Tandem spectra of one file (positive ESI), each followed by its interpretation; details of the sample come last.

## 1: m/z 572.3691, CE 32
(86.0965,150) "C5H12N+"
(104.1070,999) "C5H14NO+"
(146.9819,187) "C2H5NaO4P+"
(367.3193,62) "C21H44NaO3+"
(513.2950,629) "C25H47NaO7P+ (loss of C3H9N)"
(572.3696,268) "precursor"
C28H56NNaO7P+; most likely C28H56NO7P as [M+Na]+. No structure assigned. Class: Glycerophospholipids. Retention time: 982 s.

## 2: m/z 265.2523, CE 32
(55.0545,93) "C4H7+"
(67.0545,103) "C5H7+ (loss of C13H26O)"
(69.0701,177) "C5H9+ (loss of C13H24O)"
(81.0699,202) "C6H9+ (loss of C12H24O)"
(83.0856,222) "C6H11+ (loss of C12H22O)"
(95.0856,268) "C7H11+ (loss of C11H22O)"
(97.1012,199) "C7H13+ (loss of C11H20O)"
(109.1013,161) "C8H13+ (loss of C10H20O)"
(111.1166,88) "C8H15+ (loss of C10H18O)"
(121.1013,276) "C9H13+ (loss of C9H20O)"
(135.1169,234) "C10H15+ (loss of C8H18O)"
(149.1322,103) "C11H17+ (loss of C7H16O)"
(247.2422,276) "C18H31+ (loss of H2O)"
(265.2525,999) "precursor"
Composition C18H33O+; not identified further. Class: Fatty Acyls. Retention time: 983 s.

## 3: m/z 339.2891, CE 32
(55.0544,101) "C4H7+"
(57.0339,68) "C3H5O+"
(57.0701,68) "C4H9+"
(69.0701,154) "C5H9+"
(81.0699,136) "C6H9+"
(83.0854,179) "C6H11+"
(95.0855,158) "C7H11+"
(97.1012,137) "C7H13+"
(109.1016,91) "C8H13+"
(121.1011,120) "C9H13+"
(135.1169,89) "C10H15+"
(202.8736,74)
(265.2517,75)
(339.2906,999) "precursor"
Composition C21H39O3+; not identified further. Class: Glycerolipids. Retention time: 984 s.

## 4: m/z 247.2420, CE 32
(67.0543,89) "C5H7+ (loss of C13H24)"
(79.0542,87) "C6H7+ (loss of C12H24)"
(81.0698,132) "C6H9+ (loss of C12H22)"
(93.0701,147) "C7H9+ (loss of C11H22)"
(95.0855,179) "C7H11+ (loss of C11H20)"
(107.0856,181) "C8H11+ (loss of C10H20)"
(109.1013,111) "C8H13+ (loss of C10H18)"
(121.1013,438) "C9H13+ (loss of C9H18)"
(135.1169,416) "C10H15+ (loss of C8H16)"
(149.1324,219) "C11H17+ (loss of C7H14)"
(163.1481,89) "C12H19+ (loss of C6H12)"
(219.0272,72)
(233.0429,67)
(247.2419,999) "precursor"
Composition C18H31+; not identified further. Retention time: 984 s.

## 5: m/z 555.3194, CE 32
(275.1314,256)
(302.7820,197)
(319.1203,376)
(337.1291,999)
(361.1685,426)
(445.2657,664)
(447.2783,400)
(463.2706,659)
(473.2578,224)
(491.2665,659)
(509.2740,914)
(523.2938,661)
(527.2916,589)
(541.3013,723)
No annotation. Retention time: 985 s.

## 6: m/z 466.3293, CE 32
(84.0809,88) "C5H10N+"
(155.0104,48) "C3H8O5P+"
(294.3156,999) "C20H40N+ (loss of C3H9O6P)"
(312.3262,454) "C20H42NO+ (loss of C3H7O5P)"
(392.2924,70) "C20H43NO4P+ (loss of C3H6O2)"
(448.3182,229) "C23H47NO5P+ (loss of H2O)"
(466.3296,380) "precursor"
C23H49NO6P+; most likely C23H48NO6P as [M+H]+. No structure assigned. Class: Glycerophospholipids. Retention time: 989 s.

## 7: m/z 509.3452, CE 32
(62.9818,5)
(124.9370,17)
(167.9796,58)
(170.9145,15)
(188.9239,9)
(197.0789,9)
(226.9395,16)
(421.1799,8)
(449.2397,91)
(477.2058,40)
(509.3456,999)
Unknown. Retention time: 989 s.

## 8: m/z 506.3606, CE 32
(57.0700,24) "C4H9+"
(71.0729,37)
(71.0855,26) "C5H11+"
(85.1009,18) "C6H13+"
(86.0965,382) "C5H12N+"
(95.0856,18) "C7H11+"
(125.0000,119) "C2H6O4P+"
(163.0157,191) "C5H8O4P+"
(181.0272,29)
(184.0742,49) "C5H15NO4P+"
(311.2945,20) "C20H39O2+ (loss of C6H14NO4P)"
(447.2876,114) "C23H44O6P+ (loss of C3H9N)"
(506.3611,999) "precursor"
Composition C26H53NO6P+; not identified further. Class: Glycerophospholipids. Retention time: 991 s.

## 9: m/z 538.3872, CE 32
(60.0811,47) "C3H10N+"
(86.0965,139) "C5H12N+"
(104.1071,712) "C5H14NO+"
(125.0008,71) "C2H6O4P+"
(184.0735,999) "C5H15NO4P+"
(520.3741,83)
(538.3884,374) "precursor"
[M+H]+ of LPC 19:0, C27H56NO7P (rule-based lipid annotation). Retention time: 991 s.

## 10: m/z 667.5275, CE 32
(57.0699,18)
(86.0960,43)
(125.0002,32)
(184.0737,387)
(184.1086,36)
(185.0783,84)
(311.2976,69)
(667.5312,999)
Unknown. Retention time: 1000 s.

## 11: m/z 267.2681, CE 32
(55.0545,166) "C4H7+"
(57.0701,850) "C4H9+"
(67.0543,361) "C5H7+"
(69.0700,270) "C5H9+ (loss of C13H26O)"
(71.0856,732) "C5H11+ (loss of C13H24O)"
(81.0699,599) "C6H9+ (loss of C12H26O)"
(83.0855,348) "C6H11+ (loss of C12H24O)"
(85.1012,447) "C6H13+ (loss of C12H22O)"
(95.0855,999) "C7H11+ (loss of C11H24O)"
(97.1012,368) "C7H13+ (loss of C11H22O)"
(109.1012,485) "C8H13+ (loss of C10H22O)"
(111.1169,147) "C8H15+ (loss of C10H20O)"
(123.1168,200) "C9H15+ (loss of C9H20O)"
(267.2678,79) "precursor"
Composition C18H35O+; not identified further. Class: Fatty Acyls. Retention time: 1000 s.

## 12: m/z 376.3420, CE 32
(57.0702,278)
(71.0856,261) "C5H11+"
(81.0699,138) "C6H9+"
(83.0856,104) "C6H11+"
(85.1012,204) "C6H13+"
(95.0855,271) "C7H11+"
(97.1013,157) "C7H13+"
(109.1013,171) "C8H13+"
(111.1169,89) "C8H15+"
(123.1170,93) "C9H15+"
(137.1325,60) "C10H17+"
(267.2680,349) "C18H35O+ (loss of C3H11NO3)"
(285.2782,83) "C18H37O2+ (loss of C3H9NO2)"
(341.3048,999) "C21H41O3+ (loss of H2O + NH3)"
[M+NH4]+ of MG 18:0, C21H42O4; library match, given at the level the spectrum supports. Retention time: 1000 s.

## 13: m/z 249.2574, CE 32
(55.0546,79) "C4H7+ (loss of C14H26)"
(67.0544,405) "C5H7+ (loss of C13H26)"
(69.0699,140) "C5H9+ (loss of C13H24)"
(81.0699,640) "C6H9+ (loss of C12H24)"
(83.0856,149) "C6H11+ (loss of C12H22)"
(95.0856,999) "C7H11+ (loss of C11H22)"
(97.1012,161) "C7H13+ (loss of C11H20)"
(109.1013,572) "C8H13+ (loss of C10H20)"
(111.1168,67) "C8H15+ (loss of C10H18)"
(123.1170,258) "C9H15+ (loss of C9H18)"
(137.1328,101) "C10H17+ (loss of C8H16)"
(151.1476,55) "C11H19+ (loss of C7H14)"
(249.2586,376) "precursor"
Composition C18H33+; not identified further. Retention time: 1002 s.

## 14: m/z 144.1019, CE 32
(69.0698,278) "C5H9+ (loss of C2H5NO2)"
(70.0654,130) "C4H8N+ (loss of C3H6O2)"
(84.0443,466) "C4H6NO+ (loss of C3H8O)"
(84.0809,238) "C5H10N+ (loss of C2H4O2)"
(84.9593,204)
(86.0970,143) "C5H12N+ (loss of C2H2O2)"
(88.0393,542) "C3H6NO2+ (loss of C4H8)"
(98.0601,341) "C5H8NO+ (loss of C2H6O)"
(98.0963,999) "C6H12N+ (loss of CH2O2)"
(116.1068,430) "C6H14NO+ (loss of CO)"
(116.9721,188)
(126.1259,127)
(130.9995,195)
(144.1031,800) "precursor"
Composition C7H14NO2+; not identified further. Retention time: 1004 s.

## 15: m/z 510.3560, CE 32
(57.0702,60) "C4H9+"
(62.0603,140) "C2H8NO+"
(71.0855,55) "C5H11+"
(155.0111,62) "C3H8O5P+"
(338.3412,107) "C22H44NO+ (loss of C3H9O6P)"
(369.3364,999) "C23H45O3+ (loss of C2H8NO4P)"
(449.2978,44)
(510.3519,90) "precursor"
Lipid: LPE 20:0 (C25H52NO7P, [M+H]+). Branching and the place of the chain on the backbone are not determined. Retention time: 1004 s.

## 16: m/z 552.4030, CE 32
(60.0810,46) "C3H10N+"
(86.0964,161) "C5H12N+"
(104.1071,725) "C5H14NO+"
(125.0000,90) "C2H6O4P+"
(184.0735,999) "C5H15NO4P+"
(534.3950,70)
(552.4006,296) "precursor"
Fragments are those of a lysophosphatidylcholine. Mass fits LPC 20:0, C28H58NO7P, as [M+H]+. Retention time: 1004 s.

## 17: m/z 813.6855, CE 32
(86.0965,85) "C5H12N+"
(125.0000,63) "C2H6O4P+"
(184.0735,999) "C5H15NO4P+"
SM 42:2;O2, C47H93N2O6P, [M+H]+; sphingomyelin by its class-specific fragments. Retention time: 1013 s.

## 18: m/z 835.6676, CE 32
(86.0965,365) "C5H12N+"
(146.9819,382) "C2H5NaO4P+"
(612.6078,48)
(652.6008,999)
(776.5937,600) "C44H84NNaO6P+ (loss of C3H9N)"
(835.6675,369) "precursor"
[M+Na]+ of SM 42:2;O2, C47H93N2O6P. Retention time: 1013 s.

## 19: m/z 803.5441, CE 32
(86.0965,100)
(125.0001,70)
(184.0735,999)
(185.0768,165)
No annotation. Retention time: 1016 s.

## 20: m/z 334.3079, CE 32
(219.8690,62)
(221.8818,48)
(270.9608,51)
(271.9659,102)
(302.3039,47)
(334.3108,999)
No annotation. Retention time: 1022 s.

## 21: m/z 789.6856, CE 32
(86.0965,87) "C5H12N+"
(124.9999,63) "C2H6O4P+"
(184.0735,999) "C5H15NO4P+"
Level 3: SM 40:0;O2 | C45H93N2O6P | [M+H]+. Retention time: 1023 s.

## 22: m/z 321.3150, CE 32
(55.0546,95) "C4H7+"
(57.0702,88) "C4H9+"
(69.0701,222) "C5H9+"
(81.0699,181) "C6H9+"
(83.0856,238) "C6H11+"
(95.0856,215) "C7H11+"
(97.1013,252) "C7H13+"
(109.1014,169) "C8H13+"
(111.1169,129) "C8H15+"
(121.1013,105) "C9H13+"
(123.1169,94) "C9H15+ (loss of C13H26O)"
(135.1168,111) "C10H15+ (loss of C12H26O)"
(303.3046,206) "C22H39+ (loss of H2O)"
(321.3151,999) "precursor"
Composition C22H41O+; not identified further. Class: Fatty Acyls. Possibly formed in the source. Retention time: 1025 s.

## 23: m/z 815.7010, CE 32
(86.0965,88) "C5H12N+"
(125.0000,67) "C2H6O4P+"
(184.0736,999) "C5H15NO4P+"
Fragments are those of a sphingomyelin. Mass fits SM 42:1;O2, C47H95N2O6P, as [M+H]+. Sum composition; the individual chains are not resolved. Retention time: 1032 s.

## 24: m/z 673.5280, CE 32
(86.0966,93) "C5H12N+"
(125.0002,60) "C2H6O4P+"
(184.0736,999) "C5H15NO4P+"
SM 32:2;O2, C37H73N2O6P, [M+H]+; sphingomyelin by its class-specific fragments. Retention time: 1033 s.

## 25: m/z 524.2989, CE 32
(69.0698,52)
(83.0853,59)
(88.0394,344) "C3H6NO2+"
(95.0856,74)
(98.9846,106) "H4O4P+"
(104.1071,50)
(106.0499,247) "C3H8NO3+"
(155.0106,240) "C3H8O5P+"
(173.0215,60) "C3H10O6P+"
(184.0729,89)
(265.2520,125) "C18H33O+"
(339.2896,999) "C21H39O3+ (loss of C3H8NO6P)"
(352.2827,78)
(419.2548,74)
C24H46NO9P, [M+H]+: LPS 18:1 or an isomer (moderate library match). The chain is known only by its carbons and double bonds. Belongs to lysophosphatidylserine. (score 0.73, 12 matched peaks). Retention time: 1034 s.

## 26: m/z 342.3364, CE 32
(57.0334,47) "C3H5O+"
(57.0702,198) "C4H9+"
(71.0858,144) "C5H11+"
(81.0694,50) "C6H9+"
(83.0854,43) "C6H11+"
(85.1008,77) "C6H13+"
(95.0853,89) "C7H11+"
(96.0888,40)
(97.1008,53) "C7H13+"
(283.2630,999) "C18H35O2+ (loss of C3H9N)"
C21H44NO2+; most likely C21H44NO2 as [M]+. No structure assigned. Class: Organonitrogen compounds. Retention time: 1035 s.
Ranked candidates for C21H44NO2 [M]+: hexadecanoylcholine, CCCCCCCCCCCCCCCC(=O)OCC[N+](C)(C)C 53%; none of these 47%

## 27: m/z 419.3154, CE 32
(57.0701,274) "C4H9+"
(71.0856,601) "C5H11+"
(85.1012,376) "C6H13+"
(127.1484,47) "C9H19+"
(149.0235,999) "C8H5O3+"
Formula only (level 4): C26H42O4, [M+H]+. Retention time: 1035 s.

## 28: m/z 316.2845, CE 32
(57.0701,262) "C4H9+"
(70.0652,202) "C4H8N+"
(71.0856,188) "C5H11+"
(74.0596,49) "C3H8NO+"
(79.0739,60)
(85.1012,99) "C6H13+"
(88.0757,629) "C4H10NO+"
(102.0912,90) "C5H12NO+"
(106.0864,999) "C4H12NO2+"
(134.0810,50) "C5H12NO3+ (loss of C13H26)"
(200.8790,46)
(218.8892,50)
(256.2643,59) "C16H34NO+ (loss of C2H4O2)"
(298.3105,183)
Composition C18H38NO3+; not identified further. Retention time: 1036 s.
Ranked candidates for C18H37NO3 [M+H]+: N,N-bis(2-hydroxyethyl)tetradecanamide, CCCCCCCCCCCCCC(=O)N(CCO)CCO 25%; none of these 75%

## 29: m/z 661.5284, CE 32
(86.0958,83) "C5H12N+"
(125.0004,71) "C2H6O4P+"
(184.0736,999) "C5H15NO4P+"
Lipid: SM 31:1;O2 (C36H73N2O6P, [M+H]+). Retention time: 1038 s.

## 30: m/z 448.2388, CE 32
(91.0543,120) "C7H7+"
(119.0856,477) "C9H11+"
(292.1444,80) "C18H18N3O+ (loss of C12H12)"
(370.1915,999) "C24H24N3O+ (loss of C6H6)"
(448.2374,355) "precursor"
Tentative: 2-(2H-Benzotriazol-2-yl)-4,6-bis(1-methyl-1-phenylethyl)phenol (C30H29N3O, [M+H]+), CC(C)(c1ccccc1)c1cc(-n2nc3ccccc3n2)c(O)c(C(C)(C)c2ccccc2)c1, or a close isomer. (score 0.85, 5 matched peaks). Retention time: 1041 s.

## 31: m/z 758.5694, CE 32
(86.0964,100) "C5H12N+"
(125.0007,60) "C2H6O4P+"
(184.0735,999) "C5H15NO4P+"
[M+H]+ of PC 34:2, C42H80NO8P. Retention time: 1041 s.

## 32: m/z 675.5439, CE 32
(86.0965,87) "C5H12N+"
(125.0000,62) "C2H6O4P+"
(184.0735,999) "C5H15NO4P+"
sphingomyelin; SM 32:1;O2; C37H75N2O6P; [M+H]+. Retention time: 1047 s.

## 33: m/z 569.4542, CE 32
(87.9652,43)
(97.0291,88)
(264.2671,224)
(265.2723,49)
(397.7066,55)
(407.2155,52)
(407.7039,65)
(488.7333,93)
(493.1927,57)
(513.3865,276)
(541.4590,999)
No annotation. Retention time: 1048 s.

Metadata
MS platform: Thermo Q Exactive HF-X Orbitrap
Study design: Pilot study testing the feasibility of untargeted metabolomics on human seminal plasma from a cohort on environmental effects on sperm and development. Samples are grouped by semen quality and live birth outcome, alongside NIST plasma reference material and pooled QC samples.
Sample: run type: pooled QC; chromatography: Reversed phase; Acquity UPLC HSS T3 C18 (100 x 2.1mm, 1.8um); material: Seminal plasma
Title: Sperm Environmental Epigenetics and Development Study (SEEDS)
